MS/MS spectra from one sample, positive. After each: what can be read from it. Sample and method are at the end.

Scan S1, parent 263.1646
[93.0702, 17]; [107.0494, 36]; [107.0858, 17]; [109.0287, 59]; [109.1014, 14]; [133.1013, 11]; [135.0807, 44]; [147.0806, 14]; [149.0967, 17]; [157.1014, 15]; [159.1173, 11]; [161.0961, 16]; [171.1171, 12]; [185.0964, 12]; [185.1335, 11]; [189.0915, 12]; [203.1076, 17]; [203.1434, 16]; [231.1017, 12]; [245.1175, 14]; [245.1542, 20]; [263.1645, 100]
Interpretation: Composition C16H23O3+; not identified further. RT = 8.5 min.
Peaks:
  93.0702 = C7H9+
  107.0494 = C7H7O+
  107.0858 = C8H11+
  109.0287 = C6H5O2+
  109.1014 = C8H13+
  133.1013 = C10H13+
  135.0807 = C9H11O+
  147.0806 = C10H11O+
  149.0967 = C10H13O+
  157.1014 = C12H13+
  159.1173 = C12H15+
  161.0961 = C11H13O+
  171.1171 = C13H15+
  185.0964 = C13H13O+
  185.1335 = C14H17+
  189.0915 = C12H13O2+
  203.1076 = C13H15O2+
  203.1434 = C14H19O+
  245.1542 = C16H21O2+
  263.1645 = C16H23O3+ precursor

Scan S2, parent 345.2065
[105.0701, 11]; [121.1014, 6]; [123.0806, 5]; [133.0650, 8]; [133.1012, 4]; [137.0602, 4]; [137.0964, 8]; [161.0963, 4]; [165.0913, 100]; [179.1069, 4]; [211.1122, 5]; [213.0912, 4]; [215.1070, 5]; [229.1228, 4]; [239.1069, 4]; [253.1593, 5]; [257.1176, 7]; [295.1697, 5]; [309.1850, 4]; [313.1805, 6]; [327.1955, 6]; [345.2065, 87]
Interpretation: Composition C21H29O4+; not identified further. RT = 8.5 min.
Peaks:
  105.0701 = C8H9+
  121.1014 = C9H13+
  123.0806 = C8H11O+
  133.0650 = C9H9O+
  137.0964 = C9H13O+
  161.0963 = C11H13O+
  165.0913 = C10H13O2+
  211.1122 = C15H15O+
  215.1070 = C14H15O2+
  253.1593 = C18H21O+
  257.1176 = C16H17O3+
  295.1697 = C20H23O2+
  309.1850 = C21H25O2+
  313.1805 = C20H25O3+
  327.1955 = C21H27O3+
  345.2065 = C21H29O4+ precursor

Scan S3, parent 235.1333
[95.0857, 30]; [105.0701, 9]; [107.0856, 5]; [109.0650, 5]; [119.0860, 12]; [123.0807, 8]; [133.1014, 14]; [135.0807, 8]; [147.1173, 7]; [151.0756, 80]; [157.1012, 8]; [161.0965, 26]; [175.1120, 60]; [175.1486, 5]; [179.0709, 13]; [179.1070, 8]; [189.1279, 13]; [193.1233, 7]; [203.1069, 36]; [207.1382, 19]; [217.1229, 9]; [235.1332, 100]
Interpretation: Composition C14H19O3+; not identified further. RT = 8.5 min.
Peaks:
  95.0857 = C7H11+
  105.0701 = C8H9+
  107.0856 = C8H11+
  109.0650 = C7H9O+
  119.0860 = C9H11+
  123.0807 = C8H11O+
  133.1014 = C10H13+
  135.0807 = C9H11O+
  147.1173 = C11H15+
  151.0756 = C9H11O2+
  157.1012 = C12H13+
  161.0965 = C11H13O+
  175.1120 = C12H15O+
  179.0709 = C10H11O3+
  179.1070 = C11H15O2+
  189.1279 = C13H17O+
  193.1233 = C12H17O2+
  203.1069 = C13H15O2+
  207.1382 = C13H19O2+
  217.1229 = C14H17O2+
  235.1332 = C14H19O3+ precursor

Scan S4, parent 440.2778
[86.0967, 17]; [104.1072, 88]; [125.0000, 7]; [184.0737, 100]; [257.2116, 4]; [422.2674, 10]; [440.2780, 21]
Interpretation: lysophosphatidylcholine; LPC 12:0; C20H42NO7P; [M+H]+. RT = 8.6 min.
Peaks:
  86.0967 = C5H12N+
  104.1072 = C5H14NO+
  125.0000 = C2H6O4P+
  184.0737 = C5H15NO4P+
  257.2116 = C15H29O3+
  422.2674 = C20H41NO6P+
  440.2780 = C20H43NO7P+ precursor

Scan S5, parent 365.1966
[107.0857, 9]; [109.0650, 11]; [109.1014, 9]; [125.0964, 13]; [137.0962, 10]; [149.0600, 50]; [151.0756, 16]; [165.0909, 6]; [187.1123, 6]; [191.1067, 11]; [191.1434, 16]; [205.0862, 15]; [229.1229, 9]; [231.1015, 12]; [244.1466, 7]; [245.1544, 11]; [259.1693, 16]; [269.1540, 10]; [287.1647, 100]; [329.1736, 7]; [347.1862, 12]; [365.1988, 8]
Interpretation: Likely formula C20H28O6 ([M+H]+, ion C20H29O6+). RT = 8.6 min.
Peaks:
  107.0857 = C8H11+
  109.0650 = C7H9O+
  109.1014 = C8H13+
  125.0964 = C8H13O+
  137.0962 = C9H13O+
  149.0600 = C9H9O2+
  151.0756 = C9H11O2+
  165.0909 = C10H13O2+
  187.1123 = C13H15O+
  191.1067 = C12H15O2+
  191.1434 = C13H19O+
  205.0862 = C12H13O3+
  229.1229 = C15H17O2+
  231.1015 = C14H15O3+
  245.1544 = C16H21O2+
  259.1693 = C17H23O2+
  269.1540 = C18H21O2+
  287.1647 = C18H23O3+
  347.1862 = C20H27O5+
  365.1988 = C20H29O6+ precursor
Ranked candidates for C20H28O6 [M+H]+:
  CC(=O)OC1CCC(C)(C)C2(O)C(O)C3C(=O)C4=C(CC3CC12)OCC4 10%
  COC(=O)C1(C)CCCC2(C)C1CCC1(O)OC12CCC1=CCOC1=O 4%
  other 86%

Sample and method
Source given for the study: Ocean Environmental Samples
Mass spectrometer: Q Exactive
Method: Q Exactive
Dataset: 220420 EcoHABMBARI0421 EnvMetabOrbi
Tags: Ocean
